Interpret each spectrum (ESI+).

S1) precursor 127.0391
71.0132:1[C3H3O2+ (C3H4O lost)] 71.0495:15[C4H7O+ (C2O2 lost)] 81.0338:24[C5H5O+ (CH2O2 lost)] 81.0701:2 83.0129:1[C4H3O2+ (C2H4O lost)] 83.0494:1[C5H7O+ (CO2 lost)] 84.9921:1 85.0286:3[C4H5O2+ (C2H2O lost)] 97.0287:1 99.0442:26[C5H7O2+ (CO lost)] 103.9563:1 109.0286:32[C6H5O2+ (H2O lost)] 110.0238:1 116.9725:2 127.0392:100[C6H7O3+ precursor]
-> Level 3: related to the [M+H]+ ion of patulin, O=C1C=C2C(=CCOC2O)O1, with -CO (-27.9949 Da). Formula C6H6O3, [M+H]+. The formula is firmer than the structure. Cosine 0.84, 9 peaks. RT = 31 s

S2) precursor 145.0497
71.0496:28[C4H7O+ (C2H2O3 lost)] 81.0338:9[C5H5O+ (CH2O2 + H2O lost)] 85.0286:7[C4H5O2+ (C2H4O2 lost)] 99.0442:100[C5H7O2+ (CH2O2 lost)] 122.0195:3 127.0392:23[C6H7O3+ (H2O lost)] 145.0498:16[C6H9O4+ precursor]
-> Ion formula C6H9O4+; adduct and structure open. (p = 1.00). RT = 31 s

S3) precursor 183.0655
81.0702:35[C6H9+] 95.0494:95[C6H7O+ (C3H4O3 lost)] 99.0443:55[C5H7O2+ (C4H4O2 lost)] 101.0235:62[C4H5O3+ (C5H6O lost)] 109.0651:51[C7H9O+ (C2H2O3 lost)] 111.0442:35[C6H7O2+ (C3H4O2 lost)] 113.9640:66 123.0443:100[C7H7O2+ (C2H4O2 lost)] 123.0807:41 131.9745:46 132.9590:85 137.0601:84[C8H9O2+ (CH2O2 lost)] 141.0549:72[C7H9O3+ (C2H2O lost)] 155.9751:89 165.0551:61[C9H9O3+ (H2O lost)] 173.0125:49 177.9569:41 183.0658:95[C9H11O4+ precursor]
-> Ion formula C9H11O4+; adduct and structure open. (p = 1.00). RT = 37 s

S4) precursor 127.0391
71.0132:1 71.0496:14[C4H7O+ (C2O2 lost)] 81.0338:25[C5H5O+ (CH2O2 lost)] 81.0700:2 83.0132:1 83.0494:1 84.9923:1 85.0286:3[C4H5O2+ (C2H2O lost)] 99.0443:27[C5H7O2+ (CO lost)] 109.0287:36[C6H5O2+ (H2O lost)] 127.0392:100[C6H7O3+ precursor]
-> Ion formula C6H7O3+; adduct and structure open. (p = 1.00). RT = 40 s

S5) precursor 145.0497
71.0496:26[C4H7O+ (C2H2O3 lost)] 81.0338:9[C5H5O+ (CH2O2 + H2O lost)] 85.0287:7[C4H5O2+ (C2H4O2 lost)] 99.0443:100[C5H7O2+ (CH2O2 lost)] 127.0392:22[C6H7O3+ (H2O lost)] 145.0498:16[C6H9O4+ precursor]
-> Ion formula C6H9O4+; adduct and structure open. (p = 1.00). RT = 41 s

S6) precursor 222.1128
91.0544:40[C7H7+] 107.0493:7[C7H7O+] 110.0602:2 118.0415:12[C8H6O+•] 119.0494:63[C8H7O+] 121.0650:6[C8H9O+] 135.0443:33[C8H7O2+ (C4H9NO lost)] 138.0552:3[C7H8NO2+ (C5H8O lost)] 148.0758:2 148.1124:2 163.0394:16[C9H7O3+ (C3H9N lost)] 176.1072:3[C11H14NO+ (CH2O2 lost)] 178.1231:46[C11H16NO+ (CO2 lost)] 194.1183:3[C11H16NO2+ (CO lost)] 198.9691:20 204.0656:3 216.9800:13 222.1131:100[C12H16NO3+ precursor]
-> Ion formula C12H16NO3+; adduct and structure open. (p = 1.00). RT = 43 s

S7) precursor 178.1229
91.0544:41[C7H7+ (C4H9NO lost)] 94.0652:2 95.0493:4[C6H7O+ (C5H9N lost)] 109.0286:5 110.0602:3 117.0703:2 118.0367:2 119.0494:79[C8H7O+ (C3H9N lost)] 122.0603:8[C7H8NO+ (C4H8 lost)] 122.0964:2 132.0810:4[C9H10N+ (C2H6O lost)] 136.0762:4[C8H10NO+ (C3H6 lost)] 146.0320:4 150.0550:12 150.0915:7[C9H12NO+ (C2H4 lost)] 160.0758:4 172.9431:3 178.1229:100[C11H16NO+ precursor]
-> Ion formula C11H16NO+; adduct and structure open. (p = 1.00). RT = 44 s

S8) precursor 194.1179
80.0498:7[C5H6N+] 87.0443:21[C4H7O2+] 98.0602:11[C5H8NO+ (C6H8O lost)] 106.0654:7[C7H8N+ (C4H8O2 lost)] 107.0493:12[C7H7O+ (C4H9NO lost)] 108.0446:16[C6H6NO+ (C5H10O lost)] 110.0605:3 120.0811:7[C8H10N+ (C3H6O2 lost)] 134.0603:4[C8H8NO+ (C3H8O lost)] 135.0443:89[C8H7O2+ (C3H9N lost)] 136.0759:14[C8H10NO+ (C3H6O lost)] 148.0759:21[C9H10NO+ (C2H6O lost)] 152.0708:6[C8H10NO2+ (C3H6 lost)] 164.0710:3 166.0866:29[C9H12NO2+ (C2H4 lost)] 176.0708:8 176.1065:3 194.1178:100[C11H16NO2+ precursor]
-> Ion formula C11H16NO2+; adduct and structure open. (p = 1.00). RT = 44 s

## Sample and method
Organism or sample type: Solanum lycopersicum
Acquired on: Q Exactive
This injection: method: Scherzo column, positive ESI, Q Exactive; extract: methanol-water (1:1); material: Mesocarp
Title: Tomato Endophyte Positive Mode
